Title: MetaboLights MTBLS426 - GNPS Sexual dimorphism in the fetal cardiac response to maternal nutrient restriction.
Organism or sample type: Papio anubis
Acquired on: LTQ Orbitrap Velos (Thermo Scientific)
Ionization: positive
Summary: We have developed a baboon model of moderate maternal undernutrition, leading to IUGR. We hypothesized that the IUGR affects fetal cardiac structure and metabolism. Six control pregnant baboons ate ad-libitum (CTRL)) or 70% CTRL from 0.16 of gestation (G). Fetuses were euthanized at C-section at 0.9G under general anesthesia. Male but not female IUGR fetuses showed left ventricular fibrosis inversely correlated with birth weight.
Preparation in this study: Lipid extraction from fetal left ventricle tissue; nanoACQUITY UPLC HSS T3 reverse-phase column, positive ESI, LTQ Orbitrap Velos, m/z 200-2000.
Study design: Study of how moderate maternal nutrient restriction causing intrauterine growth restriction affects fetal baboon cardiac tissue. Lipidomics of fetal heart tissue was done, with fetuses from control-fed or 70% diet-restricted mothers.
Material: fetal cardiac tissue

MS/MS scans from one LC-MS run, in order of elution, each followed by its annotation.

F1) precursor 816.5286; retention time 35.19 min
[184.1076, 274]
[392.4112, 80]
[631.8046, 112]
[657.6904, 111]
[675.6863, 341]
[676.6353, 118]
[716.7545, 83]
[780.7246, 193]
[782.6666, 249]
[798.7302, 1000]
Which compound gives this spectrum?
No annotation.

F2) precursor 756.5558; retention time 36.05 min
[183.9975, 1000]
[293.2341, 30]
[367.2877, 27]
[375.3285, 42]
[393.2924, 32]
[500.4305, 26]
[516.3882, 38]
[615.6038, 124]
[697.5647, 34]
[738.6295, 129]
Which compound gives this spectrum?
Not annotated.

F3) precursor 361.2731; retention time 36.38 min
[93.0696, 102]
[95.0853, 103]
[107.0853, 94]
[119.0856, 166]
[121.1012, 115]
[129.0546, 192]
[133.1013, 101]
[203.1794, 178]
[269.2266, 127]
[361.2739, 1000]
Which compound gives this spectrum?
Composition C23H37O3+; not identified further. Estimated probability 1.00.
Peaks:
- 93.0696 C7H9+
- 95.0853 C7H11+
- 107.0853 C8H11+
- 119.0856 C9H11+
- 121.1012 C9H13+
- 129.0546 C6H9O3+
- 133.1013 C10H13+
- 203.1794 C15H23+
- 269.2266 C20H29+
- 361.2739 precursor

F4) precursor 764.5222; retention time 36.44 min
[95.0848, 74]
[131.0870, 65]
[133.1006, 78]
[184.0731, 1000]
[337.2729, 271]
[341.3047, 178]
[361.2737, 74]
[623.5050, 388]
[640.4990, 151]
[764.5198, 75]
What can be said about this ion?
Composition C43H75NO8P+; not identified further. Class: Glycerophospholipids. Estimated probability 0.99.
Peaks:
- 95.0848 C7H11+
- 133.1006 C10H13+
- 184.0731 C5H15NO4P+
- 337.2729 C21H37O3+
- 341.3047 C21H41O3+
- 361.2737 C23H37O3+
- 623.5050 C41H67O4+
- 640.4990 C41H69O3P+•
- 764.5198 precursor

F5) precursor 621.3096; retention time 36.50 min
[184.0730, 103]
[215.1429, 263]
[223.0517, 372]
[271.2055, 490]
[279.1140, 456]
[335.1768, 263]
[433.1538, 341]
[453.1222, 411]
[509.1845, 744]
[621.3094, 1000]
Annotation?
Ion C33H51O7P2+, likely [M+H]+ of C33H50O7P2; structure open. Class: Benzene and substituted derivatives. Estimated probability 0.96.
Peaks:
- 184.0730 C9H12O4+•
- 215.1429 C15H19O+
- 223.0517 C11H12O3P+
- 271.2055 C19H27O+
- 279.1140 C15H20O3P+
- 335.1768 C19H28O3P+
- 433.1538 C19H31O7P2+
- 453.1222 C21H27O7P2+
- 509.1845 C25H35O7P2+
- 621.3094 precursor
Ranked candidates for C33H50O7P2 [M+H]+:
- CC(C)(C)c1ccc(OP2OCC3(CO2)COP(=O)(Oc2ccc(C(C)(C)C)cc2C(C)(C)C)OC3)c(C(C)(C)C)c1 (30%)
- CC(C)(C)c1ccc(OP2(=O)OCC3(CO2)COP(=O)(c2ccc(C(C)(C)C)cc2C(C)(C)C)OC3)c(C(C)(C)C)c1 (in silico) (4%)
- none of these (66%)

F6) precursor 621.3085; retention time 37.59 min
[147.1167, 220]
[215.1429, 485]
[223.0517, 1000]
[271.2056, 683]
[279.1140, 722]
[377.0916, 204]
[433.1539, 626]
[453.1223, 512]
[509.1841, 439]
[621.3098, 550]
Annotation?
Ion C33H51O7P2+, likely [M+H]+ of C33H50O7P2; structure open. Class: Benzene and substituted derivatives. Estimated probability 0.95.
Peaks:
- 147.1167 C11H15+
- 215.1429 C15H19O+
- 223.0517 C11H12O3P+
- 271.2056 C19H27O+
- 279.1140 C15H20O3P+
- 377.0916 C15H23O7P2+
- 433.1539 C19H31O7P2+
- 453.1223 C21H27O7P2+
- 509.1841 C25H35O7P2+
- 621.3098 precursor
Ranked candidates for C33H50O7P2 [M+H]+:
- CC(C)(C)c1ccc(OP2OCC3(CO2)COP(=O)(Oc2ccc(C(C)(C)C)cc2C(C)(C)C)OC3)c(C(C)(C)C)c1 (30%)
- CC(C)(C)c1ccc(OP2(=O)OCC3(CO2)COP(=O)(c2ccc(C(C)(C)C)cc2C(C)(C)C)OC3)c(C(C)(C)C)c1 (in silico) (4%)
- none of these (66%)

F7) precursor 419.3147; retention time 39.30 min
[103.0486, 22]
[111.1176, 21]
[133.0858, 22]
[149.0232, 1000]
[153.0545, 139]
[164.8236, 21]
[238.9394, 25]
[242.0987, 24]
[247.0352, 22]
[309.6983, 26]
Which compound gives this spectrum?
Composition C26H43O4+; not identified further. Class: Benzene and substituted derivatives. Estimated probability 0.93.
Peaks:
- 149.0232 C8H5O3+
- 153.0545 C8H9O3+
Ranked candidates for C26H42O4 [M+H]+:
- Diisononyl phthalate, CC(C)CCCCCCOC(=O)c1ccccc1C(=O)OCCCCCCC(C)C (9%)
- Octyl decyl phthalate, CCCCCCCCCCOC(=O)c1ccccc1C(=O)OCCCCCCCC (7%)
- 2-O-(5-methylhexyl) 1-O-undecyl benzene-1,2-dicarboxylate, CCCCCCCCCCCOC(=O)c1ccccc1C(=O)OCCCCC(C)C (5%)
- 1-O-dodecyl 2-O-(4-methylpentyl) benzene-1,2-dicarboxylate, CCCCCCCCCCCCOC(=O)c1ccccc1C(=O)OCCCC(C)C (5%)
- Dinonyl phthalate, CCCCCCCCCOC(=O)c1ccccc1C(=O)OCCCCCCCCC (5%)
- none of these (69%)

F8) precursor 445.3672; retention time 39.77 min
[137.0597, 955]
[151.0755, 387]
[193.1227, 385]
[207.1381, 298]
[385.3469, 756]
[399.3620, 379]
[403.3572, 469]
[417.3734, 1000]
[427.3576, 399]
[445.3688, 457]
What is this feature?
Composition C29H49O3+; not identified further. Class: Prenol lipids. Estimated probability 0.97.
Peaks:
- 137.0597 C8H9O2+
- 151.0755 C9H11O2+
- 193.1227 C12H17O2+
- 207.1381 C13H19O2+
- 385.3469 C27H45O+
- 399.3620 C28H47O+
- 403.3572 C27H47O2+
- 417.3734 C28H49O2+
- 427.3576 C29H47O2+
- 445.3688 precursor

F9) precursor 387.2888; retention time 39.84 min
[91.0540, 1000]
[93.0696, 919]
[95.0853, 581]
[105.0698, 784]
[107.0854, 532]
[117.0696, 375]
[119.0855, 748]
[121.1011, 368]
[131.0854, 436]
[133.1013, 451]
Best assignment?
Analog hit: *OCC1CO1 with * = one 20:4 acyl chain | [M+H]+ | delta +26.0157 | +C2H2. 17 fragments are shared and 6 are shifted. Formula C25H38O3, [M+H]+. Probably C2H2 more (two carbons and a double bond); the site is not known. The scaffold is a hypothesis.
Peaks:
- 91.0540 C7H7+
- 93.0696 C7H9+
- 95.0853 C7H11+
- 105.0698 C8H9+
- 107.0854 C8H11+
- 117.0696 C9H9+
- 119.0855 C9H11+
- 121.1011 C9H13+
- 131.0854 C10H11+
- 133.1013 C10H13+

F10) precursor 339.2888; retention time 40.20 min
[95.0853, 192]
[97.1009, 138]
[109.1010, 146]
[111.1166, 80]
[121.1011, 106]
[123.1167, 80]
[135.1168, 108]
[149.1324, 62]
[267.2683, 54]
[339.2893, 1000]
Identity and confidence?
Composition C21H39O3+; not identified further. Estimated probability 1.00.
Peaks:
- 95.0853 C7H11+
- 97.1009 C7H13+
- 109.1010 C8H13+
- 111.1166 C8H15+
- 121.1011 C9H13+
- 123.1167 C9H15+
- 135.1168 C10H15+
- 149.1324 C11H17+
- 267.2683 C18H35O+
- 339.2893 precursor

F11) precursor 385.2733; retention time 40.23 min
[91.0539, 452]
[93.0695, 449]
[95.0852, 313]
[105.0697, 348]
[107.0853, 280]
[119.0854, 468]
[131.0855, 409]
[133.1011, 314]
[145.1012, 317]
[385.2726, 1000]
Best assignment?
Composition C25H37O3+; not identified further. Estimated probability 1.00.
Peaks:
- 91.0539 C7H7+
- 93.0695 C7H9+
- 95.0852 C7H11+
- 105.0697 C8H9+
- 107.0853 C8H11+
- 119.0854 C9H11+
- 131.0855 C10H11+
- 133.1011 C10H13+
- 145.1012 C11H13+
- 385.2726 precursor

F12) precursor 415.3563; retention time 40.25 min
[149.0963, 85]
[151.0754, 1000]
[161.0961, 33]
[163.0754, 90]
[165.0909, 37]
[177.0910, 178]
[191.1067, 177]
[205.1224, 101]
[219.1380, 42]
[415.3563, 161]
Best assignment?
Composition C28H47O2+; not identified further. Estimated probability 0.99.
Peaks:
- 149.0963 C10H13O+
- 151.0754 C9H11O2+
- 163.0754 C10H11O2+
- 177.0910 C11H13O2+
- 191.1067 C12H15O2+
- 205.1224 C13H17O2+
- 219.1380 C14H19O2+
- 415.3563 precursor
